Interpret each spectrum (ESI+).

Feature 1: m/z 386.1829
++ (8-33%) at m/z 203.107 [C13H15O2+]; 217.087; 217.122 [C14H17O2+]; 227.108 [C15H15O2+]; 231.067; 231.138 [C15H19O2+]; 245.081; 249.112 [C14H17O4+]; 259.133 [C16H19O3+]; 263.127; 273.149 [C17H21O3+]; 277.071; 287.128 [C17H19O4+ (CH9NO4 lost)]; 301.107 [C17H17O5+ (CH11NO3 lost)]; 301.144; 305.175; 309.134 [C16H21O6+ (C2H7NO2 lost)]; 319.082; 351.107.
+++ (33-100%) at m/z 231.102; 245.117 [C15H17O3+]; 259.098 [C15H15O4+]; 273.113 [C16H17O4+]; 277.108 [C15H17O5+]; 291.087 [C15H15O6+ (C3H13NO2 lost)]; 291.123 [C16H19O5+ (C2H9NO3 lost)]; 305.139 [C17H21O5+ (CH7NO3 lost)]; 319.119 [C17H19O6+ (CH9NO2 lost)]; 323.150 [C17H23O6+ (CH5NO2 lost)]; 333.134 [C18H21O6+ (2 H2O + NH3 lost)]; 333.170; 337.092; 337.129 [C17H21O7+ (CH7NO lost)]; 351.144 [C18H23O7+ (H2O + NH3 lost)]; 351.182; 369.157 [C18H25O8+ (NH3 lost)].
What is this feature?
Likely formula C18H24O8 ([M+NH4]+, ion C18H28NO8+). Confidence 0.96. RT = 3.9 min

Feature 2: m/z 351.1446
++ (8-33%) at m/z 109.065 [C7H9O+]; 149.097 [C10H13O+]; 157.101 [C12H13+]; 173.096 [C12H13O+]; 185.096 [C13H13O+]; 187.112 [C13H15O+]; 189.091 [C12H13O2+]; 199.112 [C14H15O+]; 213.092 [C14H13O2+]; 213.128 [C15H17O+]; 217.086 [C13H13O3+]; 217.122 [C14H17O2+]; 230.154; 231.066 [C13H11O4+]; 241.123 [C16H17O2+]; 245.080; 248.165; 255.139 [C17H19O2+ (CH4O5 lost)]; 259.132; 287.129 [C17H19O4+ (CH2O2 + H2O lost)]; 287.160; 291.087 [C15H15O6+ (C3H8O lost)]; 301.108 [C17H17O5+ (CH6O2 lost)]; 301.144; 333.133 [C18H21O6+ (H2O lost)].
+++ (33-100%) at m/z 227.107 [C15H15O2+]; 231.102 [C14H15O3+]; 245.117 [C15H17O3+]; 259.097 [C15H15O4+ (C3H8O3 lost)]; 273.113 [C16H17O4+ (C2H6O3 lost)]; 273.149 [C17H21O3+ (CH2O4 lost)]; 291.124 [C16H19O5+ (C2H4O2 lost)]; 305.139 [C17H21O5+ (CH2O2 lost)]; 319.120 [C17H19O6+ (CH4O lost)]; 333.170; 351.143 [C18H23O7+ precursor].
Best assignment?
The ion is C18H23O7+. Confidence 1.00. RT = 3.9 min

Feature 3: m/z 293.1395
++ (8-33%) at m/z 119.086 [C9H11+]; 131.086 [C10H11+]; 135.081 [C9H11O+]; 145.101 [C11H13+]; 147.080 [C10H11O+]; 159.081 [C11H11O+]; 159.117 [C12H15+]; 161.096 [C11H13O+]; 163.076 [C10H11O2+]; 173.060 [C11H9O2+]; 177.091 [C11H13O2+]; 187.076 [C12H11O2+]; 191.071 [C11H11O3+]; 191.107 [C12H15O2+]; 201.092 [C13H13O2+ (C3H8O3 lost)]; 201.128 [C14H17O+ (C2H4O4 lost)]; 205.086 [C12H13O3+ (C4H8O2 lost)]; 205.122 [C13H17O2+ (C3H4O3 lost)]; 215.071 [C13H11O3+ (C3H10O2 lost)]; 219.065 [C12H11O4+ (C4H10O lost)]; 219.101; 229.123 [C15H17O2+ (CH2O2 + H2O lost)]; 233.045; 243.101 [C15H15O3+ (CH6O2 lost)]; 247.097 [C14H15O4+ (C2H6O lost)]; 247.133 [C15H19O3+ (CH2O2 lost)]; 261.077; 261.113 [C15H17O4+ (CH4O lost)]; 275.092.
+++ (33-100%) at m/z 173.096 [C12H13O+]; 187.112 [C13H15O+]; 215.107 [C14H15O2+ (C2H6O3 lost)]; 233.081 [C13H13O4+ (C3H8O lost)]; 233.117 [C14H17O3+ (C2H4O2 lost)]; 275.128 [C16H19O4+ (H2O lost)]; 293.139 [C16H21O5+ precursor].
What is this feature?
The ion is C16H21O5+. Confidence 1.00. RT = 3.9 min

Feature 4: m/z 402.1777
+++ (33-100%) at m/z 173.096 [C12H13O+]; 201.091 [C13H13O2+]; 205.086 [C12H13O3+]; 215.108 [C14H15O2+]; 219.102 [C13H15O3+]; 229.086; 229.123 [C15H17O2+]; 233.080; 233.117 [C14H17O3+]; 247.059; 247.097; 257.080; 261.112 [C15H17O4+]; 275.092 [C15H15O5+]; 275.129 [C16H19O4+]; 279.123 [C15H19O5+]; 289.108 [C16H17O5+]; 289.144 [C17H21O4+]; 293.103 [C15H17O6+]; 307.082 [C15H15O7+ (C3H13NO2 lost)]; 307.118 [C16H19O6+ (C2H9NO3 lost)]; 307.155 [C17H23O5+ (CH5NO4 lost)]; 317.103 [C17H17O6+ (CH11NO3 lost)]; 317.139; 321.134 [C17H21O6+ (CH7NO3 lost)]; 325.129 [C16H21O7+ (C2H7NO2 lost)]; 335.113 [C17H19O7+ (CH9NO2 lost)]; 335.150; 339.145 [C17H23O7+ (CH5NO2 lost)]; 349.131 [C18H21O7+ (2 H2O + NH3 lost)]; 349.164; 353.086; 353.124 [C17H21O8+ (CH7NO lost)]; 367.138 [C18H23O8+ (H2O + NH3 lost)]; 367.178; 385.149 [C18H25O9+ (NH3 lost)].
What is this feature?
Likely formula C18H24O9 ([M+NH4]+, ion C18H28NO9+). Confidence 0.93. RT = 3.9 min

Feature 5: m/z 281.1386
++ (8-33%) at m/z 105.070 [C8H9+]; 121.065 [C8H9O+]; 133.101 [C10H13+]; 135.080 [C9H11O+]; 147.117 [C11H15+]; 151.076 [C9H11O2+]; 155.034 [C7H7O4+]; 157.102 [C12H13+]; 161.060 [C10H9O2+]; 163.075 [C10H11O2+]; 175.076 [C11H11O2+]; 179.107 [C11H15O2+]; 185.097 [C13H13O+ (C2H8O4 lost)]; 189.091 [C12H13O2+ (C3H8O3 lost)]; 189.128 [C13H17O+ (C2H4O4 lost)]; 193.086 [C11H13O3+ (C4H8O2 lost)]; 203.070 [C12H11O3+ (C3H10O2 lost)]; 207.101; 217.122 [C14H17O2+ (CH2O2 + H2O lost)]; 221.047; 231.102 [C14H15O3+ (CH6O2 lost)]; 245.117 [C15H17O3+ (2 H2O lost)]; 249.076.
+++ (33-100%) at m/z 109.102 [C8H13+]; 119.086 [C9H11+]; 147.081 [C10H11O+]; 161.096 [C11H13O+]; 175.112 [C12H15O+]; 189.055; 203.107 [C13H15O2+ (C2H6O3 lost)]; 221.081 [C12H13O4+ (C3H8O lost)]; 221.116; 235.133 [C14H19O3+ (CH2O2 lost)]; 249.113 [C14H17O4+ (CH4O lost)]; 263.128 [C15H19O4+ (H2O lost)]; 281.139 [C15H21O5+ precursor].
What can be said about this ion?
The ion is C15H21O5+. Confidence 1.00. RT = 3.9 min

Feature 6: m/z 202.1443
+ (0-8%) at m/z 202.144 [C10H20NO3+ precursor].
++ (8-33%) at m/z 160.133 [C8H18NO2+ (C2H2O lost)].
+++ (33-100%) at m/z 86.097 [C5H12N+]; 128.107 [C7H14NO+ (C3H6O2 lost)]; 170.118 [C9H16NO2+ (CH4O lost)].
Which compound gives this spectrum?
Likely formula C10H19NO3 ([M+H]+, ion C10H20NO3+). Confidence 0.99. RT = 4.0 min

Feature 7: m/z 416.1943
+++ (33-100%) at m/z 173.097 [C12H13O+]; 201.091 [C13H13O2+]; 205.086 [C12H13O3+]; 215.108 [C14H15O2+]; 217.086 [C13H13O3+]; 229.087; 233.118 [C14H17O3+]; 243.102; 247.096; 261.076; 261.113; 275.092; 275.129 [C16H19O4+]; 289.072; 289.108 [C16H17O5+]; 293.103; 293.139 [C16H21O5+]; 303.124 [C17H19O5+]; 307.082; 307.118 [C16H19O6+]; 317.103 [C17H17O6+ (C2H13NO3 lost)]; 321.097 [C16H17O7+ (C3H13NO2 lost)]; 321.134 [C17H21O6+ (C2H9NO3 lost)]; 331.117; 335.113 [C17H19O7+ (C2H11NO2 lost)]; 335.150 [C18H23O6+ (CH7NO3 lost)]; 339.109 [C16H19O8+ (C3H11NO lost)]; 349.092; 349.129 [C18H21O7+ (CH9NO2 lost)]; 363.143; 363.183; 367.102; 367.140 [C18H23O8+ (CH7NO lost)]; 381.109; 381.156 [C19H25O8+ (H2O + NH3 lost)]; 399.173.
Which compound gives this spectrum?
Likely formula C19H26O9 ([M+NH4]+, ion C19H30NO9+). Confidence 0.92. RT = 4.0 min

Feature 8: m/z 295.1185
++ (8-33%) at m/z 131.086 [C10H11+]; 145.102 [C11H13+]; 161.060 [C10H9O2+]; 203.034; 207.101; 231.029; 231.102 [C14H15O3+ (CH2O2 + H2O lost)]; 277.108 [C15H17O5+ (H2O lost)].
+++ (33-100%) at m/z 119.086 [C9H11+]; 133.101 [C10H13+]; 147.081 [C10H11O+]; 157.101 [C12H13+]; 161.096 [C11H13O+]; 171.117 [C13H15+]; 175.076 [C11H11O2+]; 175.112 [C12H15O+]; 189.091 [C12H13O2+]; 189.128 [C13H17O+]; 193.086 [C11H13O3+]; 203.071 [C12H11O3+ (C3H8O3 lost)]; 203.107 [C13H15O2+ (C2H4O4 lost)]; 217.087 [C13H13O3+ (C2H6O3 lost)]; 217.123 [C14H17O2+ (CH2O4 lost)]; 221.081 [C12H13O4+ (C3H6O2 lost)]; 221.117; 231.138; 235.061 [C12H11O5+ (C3H8O lost)]; 235.097 [C13H15O4+ (C2H4O2 lost)]; 235.133; 245.118; 249.112 [C14H17O4+ (CH2O2 lost)]; 249.149; 263.092 [C14H15O5+ (CH4O lost)]; 263.129; 277.144; 295.118 [C15H19O6+ precursor].
What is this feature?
The ion is C15H19O6+. Confidence 0.98. RT = 4.0 min

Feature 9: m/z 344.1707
++ (8-33%) at m/z 119.086 [C9H11+]; 147.081 [C10H11O+]; 161.096 [C11H13O+]; 165.091 [C10H13O2+]; 179.071 [C10H11O3+]; 193.086 [C11H13O3+]; 207.065; 217.122; 221.082; 235.061; 235.134 [C14H19O3+]; 245.118 [C15H17O3+ (CH9NO4 lost)]; 249.076 [C13H13O5+ (C3H13NO2 lost)]; 259.098 [C15H15O4+ (CH11NO3 lost)]; 267.088 [C13H15O6+ (C3H11NO lost)]; 277.145; 291.161.
+++ (33-100%) at m/z 175.076 [C11H11O2+]; 189.091 [C12H13O2+]; 203.107 [C13H15O2+]; 207.102 [C12H15O3+]; 217.086 [C13H13O3+]; 221.117 [C13H17O3+]; 231.102 [C14H15O3+]; 235.097 [C13H15O4+]; 249.113 [C14H17O4+ (C2H9NO3 lost)]; 263.129 [C15H19O4+ (CH7NO3 lost)]; 267.124 [C14H19O5+ (C2H7NO2 lost)]; 277.109 [C15H17O5+ (CH9NO2 lost)]; 281.140 [C15H21O5+ (CH5NO2 lost)]; 291.124 [C16H19O5+ (2 H2O + NH3 lost)]; 295.083; 295.119 [C15H19O6+ (CH7NO lost)]; 309.135 [C16H21O6+ (H2O + NH3 lost)]; 309.171; 327.146 [C16H23O7+ (NH3 lost)].
Annotation?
Likely formula C16H22O7 ([M+NH4]+, ion C16H26NO7+). Confidence 0.94. RT = 4.0 min

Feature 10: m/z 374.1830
++ (8-33%) at m/z 161.096 [C11H13O+]; 165.091 [C10H13O2+]; 173.096 [C12H13O+]; 175.076 [C11H11O2+]; 219.067; 221.082; 229.086 [C14H13O3+]; 233.081; 237.076; 237.112 [C13H17O4+]; 251.129 [C14H19O4+]; 275.092 [C15H15O5+ (C2H13NO3 lost)]; 293.102 [C15H17O6+ (C2H11NO2 lost)]; 293.139 [C16H21O5+ (CH7NO3 lost)]; 297.098 [C14H17O7+ (C3H11NO lost)]; 307.083; 307.155; 321.134 [C17H21O6+ (2 H2O + NH3 lost)].
+++ (33-100%) at m/z 177.091 [C11H13O2+]; 191.107 [C12H15O2+]; 201.091 [C13H13O2+]; 205.087 [C12H13O3+]; 219.102; 233.117 [C14H17O3+]; 247.097 [C14H15O4+]; 261.113 [C15H17O4+]; 265.072; 265.108 [C14H17O5+]; 279.088 [C14H15O6+ (C3H13NO2 lost)]; 279.124 [C15H19O5+ (C2H9NO3 lost)]; 289.108 [C16H17O5+ (CH11NO3 lost)]; 297.134 [C15H21O6+ (C2H7NO2 lost)]; 307.118 [C16H19O6+ (CH9NO2 lost)]; 325.092; 325.129 [C16H21O7+ (CH7NO lost)]; 339.145 [C17H23O7+ (H2O + NH3 lost)].
Which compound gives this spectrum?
Likely formula C17H24O8 ([M+NH4]+, ion C17H28NO8+). Confidence 0.97. RT = 4.0 min

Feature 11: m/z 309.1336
++ (8-33%) at m/z 133.101 [C10H13+]; 145.101 [C11H13+]; 157.102 [C12H13+]; 161.060 [C10H9O2+]; 173.096 [C12H13O+]; 185.096 [C13H13O+]; 187.112 [C13H15O+]; 213.092 [C14H13O2+ (C2H8O4 lost)]; 231.066 [C13H11O4+ (C3H10O2 lost)]; 245.118 [C15H17O3+ (CH2O2 + H2O lost)]; 277.072.
+++ (33-100%) at m/z 119.086 [C9H11+]; 147.081 [C10H11O+]; 159.117 [C12H15+]; 161.096 [C11H13O+]; 175.076 [C11H11O2+]; 175.112 [C12H15O+]; 189.055 [C11H9O3+]; 189.091 [C12H13O2+]; 203.071 [C12H11O3+]; 203.107 [C13H15O2+]; 217.050; 217.086 [C13H13O3+ (C3H8O3 lost)]; 217.122; 221.117 [C13H17O3+ (C3H4O3 lost)]; 231.102 [C14H15O3+ (C2H6O3 lost)]; 231.138 [C15H19O2+ (CH2O4 lost)]; 235.097 [C13H15O4+ (C3H6O2 lost)]; 249.076 [C13H13O5+ (C3H8O lost)]; 249.112 [C14H17O4+ (C2H4O2 lost)]; 259.096 [C15H15O4+ (CH6O2 lost)]; 263.128 [C15H19O4+ (CH2O2 lost)]; 277.108 [C15H17O5+ (CH4O lost)]; 291.124 [C16H19O5+ (H2O lost)]; 291.159; 309.133 [C16H21O6+ precursor].
Annotation?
The ion is C16H21O6+. Confidence 1.00. RT = 4.0 min

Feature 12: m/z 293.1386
++ (8-33%) at m/z 135.081 [C9H11O+]; 137.060 [C8H9O2+]; 159.117 [C12H15+]; 163.076 [C10H11O2+]; 173.060 [C11H9O2+]; 177.091 [C11H13O2+]; 191.070 [C11H11O3+]; 201.128 [C14H17O+ (C2H4O4 lost)]; 219.066 [C12H11O4+ (C4H10O lost)]; 243.102 [C15H15O3+ (CH6O2 lost)]; 257.118 [C16H17O3+ (2 H2O lost)]; 261.041; 275.094; 275.165.
+++ (33-100%) at m/z 101.060 [C5H9O2+]; 145.101 [C11H13+]; 159.081 [C11H11O+]; 173.096 [C12H13O+]; 187.076 [C12H11O2+]; 187.112 [C13H15O+]; 191.107 [C12H15O2+]; 201.091 [C13H13O2+ (C3H8O3 lost)]; 205.086 [C12H13O3+ (C4H8O2 lost)]; 205.122 [C13H17O2+ (C3H4O3 lost)]; 215.071 [C13H11O3+ (C3H10O2 lost)]; 215.107 [C14H15O2+ (C2H6O3 lost)]; 219.101 [C13H15O3+ (C3H6O2 lost)]; 229.123 [C15H17O2+ (CH2O2 + H2O lost)]; 233.045; 233.081 [C13H13O4+ (C3H8O lost)]; 233.117 [C14H17O3+ (C2H4O2 lost)]; 247.134 [C15H19O3+ (CH2O2 lost)]; 261.078; 261.114 [C15H17O4+ (CH4O lost)]; 275.130 [C16H19O4+ (H2O lost)]; 293.140 [C16H21O5+ precursor].
Annotation?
The ion is C16H21O5+. Confidence 0.99. RT = 4.0 min

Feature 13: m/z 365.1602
++ (8-33%) at m/z 107.086 [C8H11+]; 109.065 [C7H9O+]; 135.081 [C9H11O+]; 137.060 [C8H9O2+]; 157.101 [C12H13+]; 161.096 [C11H13O+]; 173.097 [C12H13O+]; 175.076 [C11H11O2+]; 175.112 [C12H15O+]; 185.097 [C13H13O+]; 213.128 [C15H17O+]; 231.101 [C14H15O3+]; 255.102 [C16H15O3+]; 255.138 [C17H19O2+]; 301.180; 347.187.
+++ (33-100%) at m/z 189.091 [C12H13O2+]; 199.112 [C14H15O+]; 213.092 [C14H13O2+]; 227.107 [C15H15O2+]; 241.123 [C16H17O2+]; 245.117 [C15H17O3+]; 259.097 [C15H15O4+]; 259.133 [C16H19O3+]; 269.118 [C17H17O3+ (C2H8O4 lost)]; 273.077; 273.113 [C16H17O4+ (C3H8O3 lost)]; 287.129 [C17H19O4+ (C2H6O3 lost)]; 301.144 [C18H21O4+ (CH2O2 + H2O lost)]; 305.103 [C16H17O6+ (C3H8O lost)]; 305.139 [C17H21O5+ (C2H4O2 lost)]; 315.124 [C18H19O5+ (CH6O2 lost)]; 319.155 [C18H23O5+ (CH2O2 lost)]; 333.135 [C18H21O6+ (CH4O lost)]; 347.150 [C19H23O6+ (H2O lost)]; 365.160 [C19H25O7+ precursor].
What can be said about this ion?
The ion is C19H25O7+. Confidence 1.00. RT = 4.0 min

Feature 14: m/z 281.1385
++ (8-33%) at m/z 105.070 [C8H9+]; 107.086 [C8H11+]; 147.117 [C11H15+]; 179.071 [C10H11O3+].
+++ (33-100%) at m/z 107.050 [C7H7O+]; 119.086 [C9H11+]; 133.065 [C9H9O+]; 133.101 [C10H13+]; 147.081 [C10H11O+]; 149.096 [C10H13O+]; 159.117 [C12H15+]; 161.060 [C10H9O2+]; 161.096 [C11H13O+]; 175.076 [C11H11O2+]; 175.112 [C12H15O+]; 179.107 [C11H15O2+]; 189.055; 189.091 [C12H13O2+ (C3H8O3 lost)]; 189.128 [C13H17O+ (C2H4O4 lost)]; 193.086 [C11H13O3+ (C4H8O2 lost)]; 203.071 [C12H11O3+ (C3H10O2 lost)]; 203.107 [C13H15O2+ (C2H6O3 lost)]; 207.102 [C12H15O3+ (C3H6O2 lost)]; 217.123 [C14H17O2+ (CH2O2 + H2O lost)]; 217.159; 221.081 [C12H13O4+ (C3H8O lost)]; 221.117; 231.102 [C14H15O3+ (CH6O2 lost)]; 235.133 [C14H19O3+ (CH2O2 lost)]; 245.118 [C15H17O3+ (2 H2O lost)]; 245.154; 249.076; 249.112 [C14H17O4+ (CH4O lost)]; 263.129 [C15H19O4+ (H2O lost)]; 263.165; 281.140 [C15H21O5+ precursor].
What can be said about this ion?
The ion is C15H21O5+. Confidence 1.00. RT = 4.0 min

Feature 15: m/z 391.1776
++ (8-33%) at m/z 95.050 [C6H7O+]; 107.086 [C8H11+]; 109.065 [C7H9O+]; 133.101 [C10H13+]; 135.081 [C9H11O+]; 161.097 [C11H13O+]; 163.075 [C10H11O2+]; 173.096 [C12H13O+]; 187.112 [C13H15O+]; 189.091 [C12H13O2+]; 211.113 [C15H15O+]; 225.128 [C16H17O+]; 239.107 [C16H15O2+]; 243.139 [C16H19O2+]; 253.124 [C17H17O2+]; 257.116; 267.138 [C18H19O2+]; 271.098 [C16H15O4+]; 285.114 [C17H17O4+]; 285.150 [C18H21O3+]; 295.133 [C19H19O3+ (C2H8O4 lost)]; 299.094; 299.129 [C18H19O4+ (C3H8O3 lost)]; 299.164 [C19H23O3+ (C2H4O4 lost)]; 313.144 [C19H21O4+ (C2H6O3 lost)]; 327.161 [C20H23O4+ (CH2O2 + H2O lost)]; 331.121; 331.156 [C19H23O5+ (C2H4O2 lost)]; 345.170 [C20H25O5+ (CH2O2 lost)]; 359.112; 359.153; 373.127; 373.165 [C21H25O6+ (H2O lost)]; 373.203.
+++ (33-100%) at m/z 149.024 [C8H5O3+]; 391.175 [C21H27O7+ precursor].
Annotation?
Likely formula C21H26O7 ([M+H]+, ion C21H27O7+). Confidence 0.93. RT = 4.1 min.
Candidates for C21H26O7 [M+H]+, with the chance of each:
  Salvinorin B, COC(=O)C1CC(O)C(=O)C2C1(C)CCC1C(=O)OC(c3ccoc3)CC12C 10%
  other 90%

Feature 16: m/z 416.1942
+++ (33-100%) at m/z 163.075 [C10H11O2+]; 173.096 [C12H13O+]; 201.091 [C13H13O2+]; 205.086 [C12H13O3+]; 215.107 [C14H15O2+]; 219.102 [C13H15O3+]; 229.087; 233.081; 233.117; 243.103; 247.097; 257.117 [C16H17O3+]; 261.076; 261.112; 271.098 [C16H15O4+]; 275.129 [C16H19O4+]; 279.123 [C15H19O5+]; 289.072; 289.107 [C16H17O5+]; 289.144 [C17H21O4+]; 293.103; 303.123 [C17H19O5+]; 307.081; 307.118 [C16H19O6+]; 321.097 [C16H17O7+ (C3H13NO2 lost)]; 321.134 [C17H21O6+ (C2H9NO3 lost)]; 331.118 [C18H19O6+ (CH11NO3 lost)]; 335.113 [C17H19O7+ (C2H11NO2 lost)]; 335.150 [C18H23O6+ (CH7NO3 lost)]; 339.109 [C16H19O8+ (C3H11NO lost)]; 349.129 [C18H21O7+ (CH9NO2 lost)]; 349.166; 363.144 [C19H23O7+ (2 H2O + NH3 lost)]; 367.101; 367.140 [C18H23O8+ (CH7NO lost)]; 381.156 [C19H25O8+ (H2O + NH3 lost)].
Which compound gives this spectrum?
Likely formula C19H26O9 ([M+NH4]+, ion C19H30NO9+). Confidence 0.93. RT = 4.1 min

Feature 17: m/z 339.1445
+++ (33-100%) at m/z 119.086 [C9H11+]; 145.102 [C11H13+]; 157.101 [C12H13+]; 159.081 [C11H11O+]; 159.117 [C12H15+]; 161.096 [C11H13O+]; 163.076 [C10H11O2+]; 173.096 [C12H13O+]; 177.091 [C11H13O2+]; 187.076 [C12H11O2+]; 187.112 [C13H15O+]; 191.070 [C11H11O3+]; 191.107 [C12H15O2+]; 201.091 [C13H13O2+]; 201.127 [C14H17O+]; 205.086 [C12H13O3+]; 215.107 [C14H15O2+]; 219.066 [C12H11O4+]; 219.101; 229.087 [C14H13O3+]; 229.123 [C15H17O2+]; 233.081 [C13H13O4+]; 233.118 [C14H17O3+]; 243.102 [C15H15O3+ (C2H8O4 lost)]; 243.139 [C16H19O2+ (CH4O5 lost)]; 247.061; 247.097 [C14H15O4+ (C3H8O3 lost)]; 261.113 [C15H17O4+ (C2H6O3 lost)]; 261.147; 279.124 [C15H19O5+ (C2H4O2 lost)]; 289.108 [C16H17O5+ (CH6O2 lost)]; 289.144; 307.081; 307.119 [C16H19O6+ (CH4O lost)]; 321.133 [C17H21O6+ (H2O lost)]; 339.144 [C17H23O7+ precursor].
What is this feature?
The ion is C17H23O7+. Confidence 1.00. RT = 4.1 min

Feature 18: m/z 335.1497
++ (8-33%) at m/z 101.060 [C5H9O2+]; 107.086 [C8H11+]; 135.081 [C9H11O+]; 145.102 [C11H13+]; 157.102 [C12H13+]; 173.096 [C12H13O+]; 187.076 [C12H11O2+]; 187.112 [C13H15O+]; 201.091 [C13H13O2+]; 201.128 [C14H17O+]; 211.112 [C15H15O+]; 215.071 [C13H11O3+]; 229.086 [C14H13O3+]; 229.123 [C15H17O2+]; 233.117; 243.064; 243.101; 243.139 [C16H19O2+ (C2H4O4 lost)]; 247.133 [C15H19O3+ (C3H4O3 lost)]; 257.081 [C15H13O4+ (C3H10O2 lost)]; 261.077 [C14H13O5+ (C4H10O lost)]; 261.110; 271.133 [C17H19O3+ (CH2O2 + H2O lost)]; 271.166; 275.092 [C15H15O5+ (C3H8O lost)]; 275.129 [C16H19O4+ (C2H4O2 lost)]; 285.113 [C17H17O4+ (CH6O2 lost)]; 289.144 [C17H21O4+ (CH2O2 lost)]; 299.165; 303.088; 303.125 [C17H19O5+ (CH4O lost)]; 317.175.
+++ (33-100%) at m/z 215.107 [C14H15O2+]; 257.117 [C16H17O3+ (C2H6O3 lost)]; 317.139 [C18H21O5+ (H2O lost)]; 335.149 [C18H23O6+ precursor].
What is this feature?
The ion is C18H23O6+. Confidence 0.99. RT = 4.1 min

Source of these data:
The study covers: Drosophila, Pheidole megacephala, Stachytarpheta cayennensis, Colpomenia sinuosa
Instrument: Q Exactive
Sample metadata: method: C18 reverse phase, positive mode, Q Exactive; latitude and longitude as deposited: 21.64 N, 158.05 W; extract: methanol (100%); material: seawater dissolved organic matter
Data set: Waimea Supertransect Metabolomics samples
